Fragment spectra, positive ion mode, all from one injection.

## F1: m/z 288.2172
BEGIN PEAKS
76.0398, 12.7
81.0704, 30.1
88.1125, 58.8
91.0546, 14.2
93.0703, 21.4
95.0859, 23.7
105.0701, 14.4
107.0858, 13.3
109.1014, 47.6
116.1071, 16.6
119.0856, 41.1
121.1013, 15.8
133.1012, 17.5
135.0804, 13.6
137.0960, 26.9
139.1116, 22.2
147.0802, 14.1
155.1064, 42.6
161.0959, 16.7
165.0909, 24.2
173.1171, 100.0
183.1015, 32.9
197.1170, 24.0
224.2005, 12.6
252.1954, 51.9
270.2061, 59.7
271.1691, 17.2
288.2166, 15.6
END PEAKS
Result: Main product ions: 270.2061 C15H28NO3+, 173.1171 C9H17O3+. Composition C15H30NO4+; not identified further. Estimated probability 1.00. tR 221 s.

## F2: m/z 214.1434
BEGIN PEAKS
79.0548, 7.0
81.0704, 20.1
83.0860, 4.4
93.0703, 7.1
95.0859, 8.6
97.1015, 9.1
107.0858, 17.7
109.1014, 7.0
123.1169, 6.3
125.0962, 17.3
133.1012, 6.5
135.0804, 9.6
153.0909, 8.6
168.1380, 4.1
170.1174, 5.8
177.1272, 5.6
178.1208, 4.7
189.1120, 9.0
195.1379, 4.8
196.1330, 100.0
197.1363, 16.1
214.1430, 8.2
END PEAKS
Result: Peaks explained: 196.1330 C11H18NO2+, 107.0858 C8H11+, 81.0704 C6H9+. Composition C11H20NO3+; not identified further. Estimated probability 1.00. tR 223 s.

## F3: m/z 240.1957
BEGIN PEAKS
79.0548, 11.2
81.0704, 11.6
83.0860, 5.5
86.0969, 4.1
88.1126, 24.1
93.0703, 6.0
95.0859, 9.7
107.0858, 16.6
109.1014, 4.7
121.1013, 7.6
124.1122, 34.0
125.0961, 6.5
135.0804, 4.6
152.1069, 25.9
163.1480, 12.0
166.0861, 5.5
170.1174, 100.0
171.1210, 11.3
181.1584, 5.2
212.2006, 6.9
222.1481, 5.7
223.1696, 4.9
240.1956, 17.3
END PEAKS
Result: Fragment formulas: 170.1174 C9H16NO2+, 152.1069 C9H14NO+, 124.1122 C8H14N+. Composition C14H26NO2+; not identified further. Estimated probability 0.97. tR 223 s.
Chance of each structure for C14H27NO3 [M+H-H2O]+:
9-oxo-9-(pentylamino)nonanoic acid, CCCCCNC(=O)CCCCCCCC(=O)O: 0.09
CCC(C)CNC(=O)CCCCCCCC(=O)O (in silico): 0.05
something else: 0.86

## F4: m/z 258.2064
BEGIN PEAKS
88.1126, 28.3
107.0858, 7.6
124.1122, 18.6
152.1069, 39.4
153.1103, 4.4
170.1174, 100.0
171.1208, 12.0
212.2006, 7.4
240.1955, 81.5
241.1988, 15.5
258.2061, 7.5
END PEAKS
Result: Assigned ions: 240.1955 C14H26NO2+, 170.1174 C9H16NO2+. Ion C14H28NO3+, likely [M+H]+ of C14H27NO3; structure open. Class: Fatty Acyls. Estimated probability 0.99. tR 223 s.
Chance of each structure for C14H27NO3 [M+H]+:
9-oxo-9-(pentylamino)nonanoic acid, CCCCCNC(=O)CCCCCCCC(=O)O: 0.26
CCC(C)CNC(=O)CCCCCCCC(=O)O (in silico): 0.07
something else: 0.67

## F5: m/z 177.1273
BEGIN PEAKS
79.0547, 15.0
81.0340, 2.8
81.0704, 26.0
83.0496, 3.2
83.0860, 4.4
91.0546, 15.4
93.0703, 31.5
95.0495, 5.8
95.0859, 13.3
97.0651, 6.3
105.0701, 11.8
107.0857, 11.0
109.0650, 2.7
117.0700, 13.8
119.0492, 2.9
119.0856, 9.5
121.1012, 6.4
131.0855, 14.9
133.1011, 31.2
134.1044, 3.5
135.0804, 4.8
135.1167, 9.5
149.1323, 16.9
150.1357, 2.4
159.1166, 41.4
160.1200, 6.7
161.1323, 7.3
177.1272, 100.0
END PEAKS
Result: Peaks explained: 159.1166 C12H15+, 149.1323 C11H17+, 93.0703 C7H9+, 81.0704 C6H9+. Composition C12H17O+; not identified further. Estimated probability 1.00. tR 224 s.

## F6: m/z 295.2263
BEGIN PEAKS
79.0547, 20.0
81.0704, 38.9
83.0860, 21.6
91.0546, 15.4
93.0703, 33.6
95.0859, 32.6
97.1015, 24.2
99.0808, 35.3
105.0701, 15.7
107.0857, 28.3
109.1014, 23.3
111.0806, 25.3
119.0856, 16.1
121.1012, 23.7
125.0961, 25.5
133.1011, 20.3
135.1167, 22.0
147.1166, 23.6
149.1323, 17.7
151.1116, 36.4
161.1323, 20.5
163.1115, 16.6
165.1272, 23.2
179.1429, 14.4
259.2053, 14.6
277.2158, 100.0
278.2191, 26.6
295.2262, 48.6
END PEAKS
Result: Peaks explained: 277.2158 C18H29O2+, 151.1116 C10H15O+, 99.0808 C6H11O+, 95.0859 C7H11+, 93.0703 C7H9+, 81.0704 C6H9+. Composition C18H31O3+; not identified further. Estimated probability 1.00. tR 225 s.

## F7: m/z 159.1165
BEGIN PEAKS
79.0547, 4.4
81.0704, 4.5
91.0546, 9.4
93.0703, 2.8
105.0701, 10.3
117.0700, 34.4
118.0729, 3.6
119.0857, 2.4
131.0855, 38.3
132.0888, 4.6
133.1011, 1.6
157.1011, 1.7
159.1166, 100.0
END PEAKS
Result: Peaks explained: 131.0855 C10H11+, 117.0700 C9H9+, 105.0701 C8H9+, 91.0546 C7H7+. Composition C12H15+; not identified further. Estimated probability 1.00. Co-elutes with F5, which gives this ion as a fragment: possibly formed in the source. tR 225 s.

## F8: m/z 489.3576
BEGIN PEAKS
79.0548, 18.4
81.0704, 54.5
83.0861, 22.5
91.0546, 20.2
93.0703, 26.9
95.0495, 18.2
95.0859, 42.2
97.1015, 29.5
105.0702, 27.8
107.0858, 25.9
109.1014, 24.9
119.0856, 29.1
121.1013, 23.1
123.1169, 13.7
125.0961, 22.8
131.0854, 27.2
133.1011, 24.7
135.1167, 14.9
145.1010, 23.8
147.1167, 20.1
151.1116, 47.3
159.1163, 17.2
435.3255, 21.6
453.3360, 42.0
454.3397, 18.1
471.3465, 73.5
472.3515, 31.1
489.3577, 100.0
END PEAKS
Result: Composition C30H49O5+; not identified further. Estimated probability 0.99. tR 226 s.

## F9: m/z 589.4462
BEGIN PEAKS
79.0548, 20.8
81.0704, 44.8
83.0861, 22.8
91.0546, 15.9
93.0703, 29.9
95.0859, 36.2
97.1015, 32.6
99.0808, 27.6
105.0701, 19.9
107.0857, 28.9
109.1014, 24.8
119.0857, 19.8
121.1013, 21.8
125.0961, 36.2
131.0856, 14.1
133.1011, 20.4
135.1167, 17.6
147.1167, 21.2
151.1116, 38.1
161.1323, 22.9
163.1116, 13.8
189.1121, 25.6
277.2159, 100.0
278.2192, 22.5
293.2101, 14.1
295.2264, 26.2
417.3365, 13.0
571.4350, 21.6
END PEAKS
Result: Fragment formulas: 277.2159 C18H29O2+, 81.0704 C6H9+. Composition C36H61O6+; not identified further. Estimated probability 0.99. tR 226 s.

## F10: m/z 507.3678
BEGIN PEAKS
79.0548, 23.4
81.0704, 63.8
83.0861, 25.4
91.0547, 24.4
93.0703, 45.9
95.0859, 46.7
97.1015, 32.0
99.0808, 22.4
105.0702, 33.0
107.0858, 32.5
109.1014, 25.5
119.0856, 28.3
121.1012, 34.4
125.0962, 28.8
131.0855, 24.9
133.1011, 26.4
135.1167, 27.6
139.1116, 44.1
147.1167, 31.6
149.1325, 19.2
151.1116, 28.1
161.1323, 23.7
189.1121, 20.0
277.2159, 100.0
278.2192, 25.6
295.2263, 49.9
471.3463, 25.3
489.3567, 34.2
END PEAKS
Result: Peaks explained: 295.2263 C18H31O3+, 277.2159 C18H29O2+, 139.1116 C9H15O+, 95.0859 C7H11+, 93.0703 C7H9+, 81.0704 C6H9+. Composition C30H51O6+; not identified further. Estimated probability 0.98. tR 226 s.

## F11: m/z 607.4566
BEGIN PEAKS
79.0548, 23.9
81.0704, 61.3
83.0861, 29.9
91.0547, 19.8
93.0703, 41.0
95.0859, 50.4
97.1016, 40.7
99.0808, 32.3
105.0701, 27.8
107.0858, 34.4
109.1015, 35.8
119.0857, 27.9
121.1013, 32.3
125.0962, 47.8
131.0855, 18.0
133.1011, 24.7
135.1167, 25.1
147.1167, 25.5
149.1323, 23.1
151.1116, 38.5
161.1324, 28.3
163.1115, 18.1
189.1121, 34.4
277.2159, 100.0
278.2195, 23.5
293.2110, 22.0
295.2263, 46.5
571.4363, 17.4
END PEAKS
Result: Tentative composition C36H63O7+. This ion alone may not settle the call. Estimated probability 0.85. tR 226 s.

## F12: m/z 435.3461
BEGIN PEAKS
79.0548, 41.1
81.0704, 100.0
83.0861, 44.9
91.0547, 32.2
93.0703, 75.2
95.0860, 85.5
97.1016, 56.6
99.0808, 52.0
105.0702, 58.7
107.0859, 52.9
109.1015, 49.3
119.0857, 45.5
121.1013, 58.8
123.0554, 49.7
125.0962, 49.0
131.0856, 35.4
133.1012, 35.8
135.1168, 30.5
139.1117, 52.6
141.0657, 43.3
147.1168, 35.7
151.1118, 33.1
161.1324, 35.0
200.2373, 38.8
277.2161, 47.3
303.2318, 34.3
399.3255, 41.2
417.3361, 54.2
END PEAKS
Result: Main product ions: 417.3361 C27H45O3+, 105.0702 C8H9+, 97.1016 C7H13+, 95.0860 C7H11+, 93.0703 C7H9+, 81.0704 C6H9+. Composition C27H47O4+; not identified further. Estimated probability 0.97. tR 227 s.

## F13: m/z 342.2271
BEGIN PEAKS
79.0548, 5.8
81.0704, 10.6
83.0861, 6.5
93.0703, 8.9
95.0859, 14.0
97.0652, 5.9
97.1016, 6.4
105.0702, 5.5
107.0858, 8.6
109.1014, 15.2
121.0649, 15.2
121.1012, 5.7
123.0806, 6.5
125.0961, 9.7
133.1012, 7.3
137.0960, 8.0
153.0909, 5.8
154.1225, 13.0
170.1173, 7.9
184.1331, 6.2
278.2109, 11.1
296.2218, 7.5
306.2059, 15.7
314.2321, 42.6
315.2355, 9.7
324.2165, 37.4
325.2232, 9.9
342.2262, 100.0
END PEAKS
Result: Peaks explained: 324.2165 C18H30NO4+, 314.2321 C17H32NO4+, 306.2059 C18H28NO3+, 109.1014 C8H13+. Composition C18H32NO5+; not identified further. Estimated probability 0.93. tR 227 s.

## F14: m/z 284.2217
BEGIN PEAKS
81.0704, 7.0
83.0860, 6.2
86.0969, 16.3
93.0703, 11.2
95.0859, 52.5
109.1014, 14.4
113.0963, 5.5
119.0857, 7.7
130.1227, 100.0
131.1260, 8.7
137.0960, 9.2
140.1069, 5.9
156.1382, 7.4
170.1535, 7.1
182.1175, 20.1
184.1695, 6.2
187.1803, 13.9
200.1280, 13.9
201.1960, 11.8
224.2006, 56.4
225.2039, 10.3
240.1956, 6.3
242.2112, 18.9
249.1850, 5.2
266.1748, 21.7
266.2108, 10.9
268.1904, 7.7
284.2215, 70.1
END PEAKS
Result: Composition C16H30NO3+; not identified further. Estimated probability 1.00. tR 228 s.

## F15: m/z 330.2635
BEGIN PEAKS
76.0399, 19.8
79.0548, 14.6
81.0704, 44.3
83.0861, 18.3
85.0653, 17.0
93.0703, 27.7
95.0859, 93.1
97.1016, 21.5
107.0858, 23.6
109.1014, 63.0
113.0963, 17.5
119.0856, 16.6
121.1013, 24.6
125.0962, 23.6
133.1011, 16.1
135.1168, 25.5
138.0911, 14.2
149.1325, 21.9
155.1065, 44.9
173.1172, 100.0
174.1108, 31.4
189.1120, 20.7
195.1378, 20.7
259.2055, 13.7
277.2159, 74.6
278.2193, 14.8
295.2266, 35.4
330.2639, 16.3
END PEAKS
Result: Ion C18H36NO4+, likely [M+NH4]+ of C18H32O4; structure open. Estimated probability 0.78. tR 228 s.

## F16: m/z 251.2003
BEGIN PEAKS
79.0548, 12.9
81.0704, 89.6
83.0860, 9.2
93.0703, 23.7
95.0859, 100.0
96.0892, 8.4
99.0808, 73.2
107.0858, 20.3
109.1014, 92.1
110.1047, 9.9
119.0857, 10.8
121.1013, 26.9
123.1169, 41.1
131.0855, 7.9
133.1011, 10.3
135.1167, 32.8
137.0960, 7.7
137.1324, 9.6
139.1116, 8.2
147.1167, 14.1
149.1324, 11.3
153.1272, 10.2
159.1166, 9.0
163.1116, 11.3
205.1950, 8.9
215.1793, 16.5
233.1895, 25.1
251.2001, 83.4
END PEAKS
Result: Peaks explained: 109.1014 C8H13+, 95.0859 C7H11+. Composition C16H27O2+; not identified further. Estimated probability 1.00. tR 229 s.

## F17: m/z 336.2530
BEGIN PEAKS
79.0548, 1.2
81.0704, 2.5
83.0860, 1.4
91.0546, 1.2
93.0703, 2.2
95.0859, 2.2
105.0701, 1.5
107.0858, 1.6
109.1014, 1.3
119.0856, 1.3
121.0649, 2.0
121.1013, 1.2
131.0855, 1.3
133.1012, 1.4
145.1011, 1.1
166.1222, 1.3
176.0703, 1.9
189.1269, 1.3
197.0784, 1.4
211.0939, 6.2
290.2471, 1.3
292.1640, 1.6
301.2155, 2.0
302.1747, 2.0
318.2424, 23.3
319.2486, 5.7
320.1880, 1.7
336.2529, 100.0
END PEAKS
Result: Fragment formulas: 318.2424 C20H32NO2+, 93.0703 C7H9+, 81.0704 C6H9+. Composition C20H34NO3+; not identified further. Estimated probability 1.00. tR 229 s.
Chance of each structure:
Steviol, C=C1CC23CCC4C(C)(C(=O)O)CCCC4(C)C2CCC1(O)C3 as [M+NH4]+: 0.12
CC(O)C1CCC2C3NC(=O)C4CC(O)CCC4(C)C3CCC12C as [M+H]+: 0.07
something else: 0.81

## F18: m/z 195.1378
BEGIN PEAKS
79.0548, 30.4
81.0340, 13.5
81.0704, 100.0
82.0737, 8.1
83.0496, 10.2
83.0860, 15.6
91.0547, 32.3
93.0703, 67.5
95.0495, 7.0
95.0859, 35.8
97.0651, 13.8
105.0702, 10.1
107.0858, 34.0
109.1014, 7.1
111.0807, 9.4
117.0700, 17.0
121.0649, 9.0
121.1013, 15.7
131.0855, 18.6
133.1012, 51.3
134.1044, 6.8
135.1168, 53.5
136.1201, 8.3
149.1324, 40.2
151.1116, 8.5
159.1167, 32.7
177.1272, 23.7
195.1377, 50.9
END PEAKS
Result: Main product ions: 135.1168 C10H15+, 93.0703 C7H9+, 81.0704 C6H9+. Composition C12H19O2+; not identified further. Estimated probability 1.00. Co-elutes with F15, which gives this ion as a fragment: possibly formed in the source. tR 229 s.

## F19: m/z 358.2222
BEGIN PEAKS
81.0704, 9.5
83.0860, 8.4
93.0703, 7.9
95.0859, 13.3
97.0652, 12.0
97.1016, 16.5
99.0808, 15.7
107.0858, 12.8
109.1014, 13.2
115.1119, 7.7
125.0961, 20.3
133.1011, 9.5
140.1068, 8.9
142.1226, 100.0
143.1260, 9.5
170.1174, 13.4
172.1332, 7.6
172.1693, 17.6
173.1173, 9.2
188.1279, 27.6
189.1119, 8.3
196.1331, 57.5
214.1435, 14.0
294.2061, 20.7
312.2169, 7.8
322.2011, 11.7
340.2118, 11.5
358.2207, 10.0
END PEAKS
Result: Assigned ions: 196.1331 C11H18NO2+, 142.1226 C8H16NO+. Ion C18H32NO6+, likely [M+H]+ of C18H31NO6; structure open. Estimated probability 0.96. tR 229 s.

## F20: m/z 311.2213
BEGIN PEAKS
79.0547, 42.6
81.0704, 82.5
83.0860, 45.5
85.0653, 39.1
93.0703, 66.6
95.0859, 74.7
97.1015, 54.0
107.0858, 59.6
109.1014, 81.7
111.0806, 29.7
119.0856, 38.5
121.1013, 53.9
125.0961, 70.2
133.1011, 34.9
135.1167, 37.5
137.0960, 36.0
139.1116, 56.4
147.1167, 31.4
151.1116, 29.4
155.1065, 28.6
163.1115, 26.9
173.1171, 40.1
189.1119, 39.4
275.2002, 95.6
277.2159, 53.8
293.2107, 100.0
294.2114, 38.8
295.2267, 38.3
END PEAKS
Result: Assigned ions: 293.2107 C18H29O3+, 275.2002 C18H27O2+, 81.0704 C6H9+. Composition C18H31O4+; not identified further. Class: Fatty Acyls. Estimated probability 1.00. tR 230 s.

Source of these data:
Organism listed for the study: Homo sapiens
Instrument: Q Exactive
Preparation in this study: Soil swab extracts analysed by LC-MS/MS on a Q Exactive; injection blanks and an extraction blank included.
Time: 14 days since placement
Setting: pine forest
Treatment: corpse decomposition
Health: post rupture
Material: soil beneath corpse left hip
Data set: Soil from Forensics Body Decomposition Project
